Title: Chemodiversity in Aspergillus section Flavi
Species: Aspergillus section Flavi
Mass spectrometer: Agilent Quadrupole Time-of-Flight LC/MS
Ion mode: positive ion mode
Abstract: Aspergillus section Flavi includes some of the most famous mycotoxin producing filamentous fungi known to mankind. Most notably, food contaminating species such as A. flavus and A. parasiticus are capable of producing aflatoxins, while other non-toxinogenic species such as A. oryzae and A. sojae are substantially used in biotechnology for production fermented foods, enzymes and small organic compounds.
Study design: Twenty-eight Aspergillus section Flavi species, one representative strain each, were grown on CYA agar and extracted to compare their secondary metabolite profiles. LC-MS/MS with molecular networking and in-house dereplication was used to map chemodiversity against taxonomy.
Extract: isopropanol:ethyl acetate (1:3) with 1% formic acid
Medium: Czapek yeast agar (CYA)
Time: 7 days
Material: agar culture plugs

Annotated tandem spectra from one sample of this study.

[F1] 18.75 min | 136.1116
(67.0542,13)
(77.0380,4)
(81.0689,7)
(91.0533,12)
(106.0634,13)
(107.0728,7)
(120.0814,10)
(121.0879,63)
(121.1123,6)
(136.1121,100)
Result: Ion formula C9H14N+; adduct and structure open. Confidence 1.00.
Assigned peaks: 136.1121: C9H14N+ (precursor) | 121.0879: C8H11N+• | 120.0814: C8H10N+ (CH4 lost) | 107.0728: C7H9N+• | 91.0533: C7H7+ (C2H7N lost) | 81.0689: C6H9+ (C3H5N lost) | 77.0380: C6H5+ (C3H9N lost) | 67.0542: C5H7+ (C4H7N lost)

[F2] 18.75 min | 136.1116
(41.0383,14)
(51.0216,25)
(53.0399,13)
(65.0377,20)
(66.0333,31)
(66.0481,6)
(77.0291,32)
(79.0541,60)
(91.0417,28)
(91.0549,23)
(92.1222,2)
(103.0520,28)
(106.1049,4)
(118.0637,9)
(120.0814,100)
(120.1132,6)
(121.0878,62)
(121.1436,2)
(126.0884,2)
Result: Ion formula C9H14N+; adduct and structure open. Confidence 0.99.
Assigned peaks: 121.0878: C8H11N+• | 120.0814: C8H10N+ (CH4 lost) | 91.0549: C7H7+ (C2H7N lost) | 79.0541: C6H7+ (C3H7N lost) | 66.0333: C4H4N+ (C5H10 lost) | 65.0377: C5H5+ (C4H9N lost) | 41.0383: C3H5+ (C6H9N lost)

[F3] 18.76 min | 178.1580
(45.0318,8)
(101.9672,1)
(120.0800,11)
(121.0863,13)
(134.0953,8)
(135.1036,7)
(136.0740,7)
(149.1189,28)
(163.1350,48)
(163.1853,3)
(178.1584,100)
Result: Likely formula C12H19N ([M+H]+, ion C12H20N+). Confidence 0.91.
Assigned peaks: 178.1584: C12H20N+ (precursor) | 163.1350: C11H17N+• | 149.1189: C10H15N+• | 135.1036: C9H13N+• | 134.0953: C9H12N+ (C3H8 lost) | 120.0800: C8H10N+ (C4H10 lost)

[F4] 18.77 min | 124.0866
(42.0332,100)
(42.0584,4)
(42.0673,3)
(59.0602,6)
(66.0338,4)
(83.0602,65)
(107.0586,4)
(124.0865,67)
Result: Ion formula C6H10N3+; adduct and structure open. Confidence 0.98.
Assigned peaks: 124.0865: C6H10N3+ (precursor) | 83.0602: C4H7N2+ (C2H3N lost) | 59.0602: C2H7N2+ (C4H3N lost) | 42.0332: C2H4N+ (C4H6N2 lost)

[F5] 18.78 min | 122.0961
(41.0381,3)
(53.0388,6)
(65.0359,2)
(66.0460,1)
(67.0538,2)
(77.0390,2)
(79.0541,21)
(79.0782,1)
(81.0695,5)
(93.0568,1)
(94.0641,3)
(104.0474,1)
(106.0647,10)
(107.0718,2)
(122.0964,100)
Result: Likely formula C8H11N ([M+H]+, ion C8H12N+). Likely class: Pyridines and derivatives. Confidence 0.97.
Assigned peaks: 122.0964: C8H12N+ (precursor) | 106.0647: C7H8N+ (CH4 lost) | 94.0641: C6H8N+ (C2H4 lost) | 81.0695: C6H9+ (C2H3N lost) | 79.0541: C6H7+ (C2H5N lost) | 77.0390: C6H5+ (C2H7N lost) | 67.0538: C5H7+ (C3H5N lost) | 53.0388: C4H5+ (C4H7N lost) | 41.0381: C3H5+ (C5H7N lost)
Chance of each structure for C8H11N [M+H]+: 48% 2,4,6-Trimethylpyridine, Cc1cc(C)nc(C)c1 | 6% 2,3,6-trimethylpyridine, Cc1ccc(C)c(C)n1 | 46% other

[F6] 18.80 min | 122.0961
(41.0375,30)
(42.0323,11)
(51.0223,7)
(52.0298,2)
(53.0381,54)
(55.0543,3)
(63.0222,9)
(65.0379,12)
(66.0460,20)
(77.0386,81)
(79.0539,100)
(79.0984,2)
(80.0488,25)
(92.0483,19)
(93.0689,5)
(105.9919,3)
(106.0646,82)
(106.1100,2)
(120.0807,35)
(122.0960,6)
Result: Ion formula C8H12N+; adduct and structure open. Likely class: Pyridines and derivatives. Confidence 1.00.
Assigned peaks: 122.0960: C8H12N+ (precursor) | 106.0646: C7H8N+ (CH4 lost) | 93.0689: C7H9+ (CH3N lost) | 92.0483: C6H6N+ (C2H6 lost) | 80.0488: C5H6N+ (C3H6 lost) | 79.0539: C6H7+ (C2H5N lost) | 77.0386: C6H5+ (C2H7N lost) | 65.0379: C5H5+ (C3H7N lost) | 63.0222: C5H3+ (C3H9N lost) | 53.0381: C4H5+ (C4H7N lost) | 51.0223: C4H3+ (C4H9N lost) | 41.0375: C3H5+ (C5H7N lost)

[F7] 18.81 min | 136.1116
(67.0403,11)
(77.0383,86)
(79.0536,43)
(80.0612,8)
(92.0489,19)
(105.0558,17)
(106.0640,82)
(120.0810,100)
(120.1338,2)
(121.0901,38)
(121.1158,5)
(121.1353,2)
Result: Ion formula C9H14N+; adduct and structure open. Confidence 1.00.
Assigned peaks: 120.0810: C8H10N+ (CH4 lost) | 106.0640: C7H8N+ (C2H6 lost) | 92.0489: C6H6N+ (C3H8 lost) | 79.0536: C6H7+ (C3H7N lost) | 77.0383: C6H5+ (C3H9N lost)

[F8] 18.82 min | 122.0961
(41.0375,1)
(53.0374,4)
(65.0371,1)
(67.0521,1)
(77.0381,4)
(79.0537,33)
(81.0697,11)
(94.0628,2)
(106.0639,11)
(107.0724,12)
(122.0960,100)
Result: Ion formula C8H12N+; adduct and structure open. Confidence 1.00.
Assigned peaks: 122.0960: C8H12N+ (precursor) | 107.0724: C7H9N+• | 106.0639: C7H8N+ (CH4 lost) | 81.0697: C6H9+ (C2H3N lost) | 79.0537: C6H7+ (C2H5N lost) | 77.0381: C6H5+ (C2H7N lost) | 53.0374: C4H5+ (C4H7N lost)

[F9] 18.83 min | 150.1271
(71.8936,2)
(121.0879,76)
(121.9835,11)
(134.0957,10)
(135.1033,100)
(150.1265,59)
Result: Ion formula C10H16N+; adduct and structure open. Confidence 1.00.
Assigned peaks: 150.1265: C10H16N+ (precursor) | 135.1033: C9H13N+• | 134.0957: C9H12N+ (CH4 lost) | 121.0879: C8H11N+•

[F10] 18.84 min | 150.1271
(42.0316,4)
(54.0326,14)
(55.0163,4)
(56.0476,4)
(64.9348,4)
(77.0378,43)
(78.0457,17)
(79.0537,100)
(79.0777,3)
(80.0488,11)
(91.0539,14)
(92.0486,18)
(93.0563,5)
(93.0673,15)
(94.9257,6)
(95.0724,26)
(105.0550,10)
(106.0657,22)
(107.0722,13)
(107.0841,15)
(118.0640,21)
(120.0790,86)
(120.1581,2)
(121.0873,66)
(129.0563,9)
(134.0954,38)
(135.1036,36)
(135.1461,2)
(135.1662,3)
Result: Ion formula C10H16N+; adduct and structure open. Confidence 1.00.
Assigned peaks: 135.1036: C9H13N+• | 134.0954: C9H12N+ (CH4 lost) | 107.0722: C7H9N+• | 106.0657: C7H8N+ (C3H8 lost) | 92.0486: C6H6N+ (C4H10 lost) | 91.0539: C7H7+ (C3H9N lost) | 80.0488: C5H6N+ (C5H10 lost) | 79.0537: C6H7+ (C4H9N lost) | 78.0457: C6H6+• | 77.0378: C6H5+ (C4H11N lost)

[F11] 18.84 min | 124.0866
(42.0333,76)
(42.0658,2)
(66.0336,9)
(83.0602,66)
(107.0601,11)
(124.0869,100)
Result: Ion formula C6H10N3+; adduct and structure open. Confidence 1.00.
Assigned peaks: 124.0869: C6H10N3+ (precursor) | 107.0601: C6H7N2+ (NH3 lost) | 83.0602: C4H7N2+ (C2H3N lost) | 66.0336: C4H4N+ (C2H6N2 lost) | 42.0333: C2H4N+ (C4H6N2 lost)

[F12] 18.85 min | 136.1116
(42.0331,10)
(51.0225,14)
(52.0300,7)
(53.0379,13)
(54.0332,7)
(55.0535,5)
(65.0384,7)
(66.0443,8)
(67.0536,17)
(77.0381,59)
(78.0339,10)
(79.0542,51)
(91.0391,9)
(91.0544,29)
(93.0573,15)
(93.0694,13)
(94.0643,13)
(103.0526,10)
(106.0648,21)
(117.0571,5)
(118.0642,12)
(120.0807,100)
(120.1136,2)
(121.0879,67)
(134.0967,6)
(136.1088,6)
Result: Ion formula C9H14N+; adduct and structure open. Confidence 1.00.
Assigned peaks: 121.0879: C8H11N+• | 120.0807: C8H10N+ (CH4 lost) | 106.0648: C7H8N+ (C2H6 lost) | 94.0643: C6H8N+ (C3H6 lost) | 93.0694: C7H9+ (C2H5N lost) | 93.0573: C6H7N+• | 91.0544: C7H7+ (C2H7N lost) | 79.0542: C6H7+ (C3H7N lost) | 78.0339: C5H4N+ (C4H10 lost) | 77.0381: C6H5+ (C3H9N lost) | 67.0536: C5H7+ (C4H7N lost) | 65.0384: C5H5+ (C4H9N lost) | 55.0535: C4H7+ (C5H7N lost) | 54.0332: C3H4N+ (C6H10 lost) | 53.0379: C4H5+ (C5H9N lost) | 51.0225: C4H3+ (C5H11N lost) | 42.0331: C2H4N+ (C7H10 lost)

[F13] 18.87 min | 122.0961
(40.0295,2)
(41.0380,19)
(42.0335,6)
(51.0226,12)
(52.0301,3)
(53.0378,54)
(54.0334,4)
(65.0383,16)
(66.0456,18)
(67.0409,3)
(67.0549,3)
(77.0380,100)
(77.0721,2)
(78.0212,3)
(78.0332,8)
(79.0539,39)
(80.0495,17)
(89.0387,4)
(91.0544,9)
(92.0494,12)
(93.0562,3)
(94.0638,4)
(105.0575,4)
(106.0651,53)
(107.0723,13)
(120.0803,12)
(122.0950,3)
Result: Ion formula C8H12N+; adduct and structure open. Confidence 1.00.
Assigned peaks: 122.0950: C8H12N+ (precursor) | 107.0723: C7H9N+• | 106.0651: C7H8N+ (CH4 lost) | 92.0494: C6H6N+ (C2H6 lost) | 91.0544: C7H7+ (CH5N lost) | 80.0495: C5H6N+ (C3H6 lost) | 79.0539: C6H7+ (C2H5N lost) | 78.0332: C5H4N+ (C3H8 lost) | 77.0380: C6H5+ (C2H7N lost) | 65.0383: C5H5+ (C3H7N lost) | 53.0378: C4H5+ (C4H7N lost) | 51.0226: C4H3+ (C4H9N lost) | 42.0335: C2H4N+ (C6H8 lost) | 41.0380: C3H5+ (C5H7N lost)

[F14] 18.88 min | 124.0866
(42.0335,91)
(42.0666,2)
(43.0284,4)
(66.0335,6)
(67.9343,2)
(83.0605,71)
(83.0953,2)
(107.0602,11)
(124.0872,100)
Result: Ion formula C6H10N3+; adduct and structure open. Confidence 1.00.
Assigned peaks: 124.0872: C6H10N3+ (precursor) | 107.0602: C6H7N2+ (NH3 lost) | 83.0605: C4H7N2+ (C2H3N lost) | 66.0335: C4H4N+ (C2H6N2 lost) | 42.0335: C2H4N+ (C4H6N2 lost)

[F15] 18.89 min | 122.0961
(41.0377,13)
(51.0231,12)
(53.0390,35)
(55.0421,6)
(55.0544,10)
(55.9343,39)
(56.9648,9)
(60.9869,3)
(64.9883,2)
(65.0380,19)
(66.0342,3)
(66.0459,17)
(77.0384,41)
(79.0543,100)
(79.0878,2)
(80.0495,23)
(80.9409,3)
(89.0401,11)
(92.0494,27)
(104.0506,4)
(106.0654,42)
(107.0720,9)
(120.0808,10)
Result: Likely formula C8H11N ([M+H]+, ion C8H12N+). Likely class: Pyridines and derivatives. Confidence 0.97.
Assigned peaks: 106.0654: C7H8N+ (CH4 lost) | 92.0494: C6H6N+ (C2H6 lost) | 80.0495: C5H6N+ (C3H6 lost) | 79.0543: C6H7+ (C2H5N lost) | 77.0384: C6H5+ (C2H7N lost) | 65.0380: C5H5+ (C3H7N lost) | 55.0544: C4H7+ (C4H5N lost) | 53.0390: C4H5+ (C4H7N lost) | 51.0231: C4H3+ (C4H9N lost) | 41.0377: C3H5+ (C5H7N lost)
Chance of each structure for C8H11N [M+H]+: 28% 2,4,6-Trimethylpyridine, Cc1cc(C)nc(C)c1 | 6% 2,3,6-trimethylpyridine, Cc1ccc(C)c(C)n1 | 4% 2,3,5-Trimethylpyridine, Cc1cnc(C)c(C)c1 | 62% other

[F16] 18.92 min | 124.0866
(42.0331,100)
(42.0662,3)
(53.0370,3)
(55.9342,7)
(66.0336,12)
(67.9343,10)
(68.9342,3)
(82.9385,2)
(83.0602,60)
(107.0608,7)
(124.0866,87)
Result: Ion formula C6H10N3+; adduct and structure open. Confidence 1.00.
Assigned peaks: 124.0866: C6H10N3+ (precursor) | 107.0608: C6H7N2+ (NH3 lost) | 83.0602: C4H7N2+ (C2H3N lost) | 66.0336: C4H4N+ (C2H6N2 lost) | 42.0331: C2H4N+ (C4H6N2 lost)

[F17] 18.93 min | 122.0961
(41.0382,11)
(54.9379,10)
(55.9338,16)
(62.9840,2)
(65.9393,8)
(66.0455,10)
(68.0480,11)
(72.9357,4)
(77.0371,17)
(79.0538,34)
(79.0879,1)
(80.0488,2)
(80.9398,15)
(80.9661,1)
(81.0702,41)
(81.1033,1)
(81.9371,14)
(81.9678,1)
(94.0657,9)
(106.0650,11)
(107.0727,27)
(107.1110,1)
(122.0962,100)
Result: Ion formula C8H12N+; adduct and structure open. Likely class: Pyridines and derivatives. Confidence 1.00.
Assigned peaks: 122.0962: C8H12N+ (precursor) | 107.0727: C7H9N+• | 106.0650: C7H8N+ (CH4 lost) | 94.0657: C6H8N+ (C2H4 lost) | 81.0702: C6H9+ (C2H3N lost) | 80.0488: C5H6N+ (C3H6 lost) | 79.0538: C6H7+ (C2H5N lost) | 41.0382: C3H5+ (C5H7N lost)

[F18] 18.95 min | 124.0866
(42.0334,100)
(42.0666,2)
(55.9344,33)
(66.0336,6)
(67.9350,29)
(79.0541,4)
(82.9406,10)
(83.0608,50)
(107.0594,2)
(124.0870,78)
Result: Ion formula C6H10N3+; adduct and structure open. Confidence 1.00.
Assigned peaks: 124.0870: C6H10N3+ (precursor) | 83.0608: C4H7N2+ (C2H3N lost) | 66.0336: C4H4N+ (C2H6N2 lost) | 42.0334: C2H4N+ (C4H6N2 lost)

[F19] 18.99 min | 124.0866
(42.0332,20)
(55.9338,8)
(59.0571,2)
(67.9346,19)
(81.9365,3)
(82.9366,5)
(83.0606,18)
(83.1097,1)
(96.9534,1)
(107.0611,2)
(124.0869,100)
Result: Ion formula C6H10N3+; adduct and structure open. Confidence 0.98.
Assigned peaks: 124.0869: C6H10N3+ (precursor) | 107.0611: C6H7N2+ (NH3 lost) | 83.0606: C4H7N2+ (C2H3N lost) | 42.0332: C2H4N+ (C4H6N2 lost)
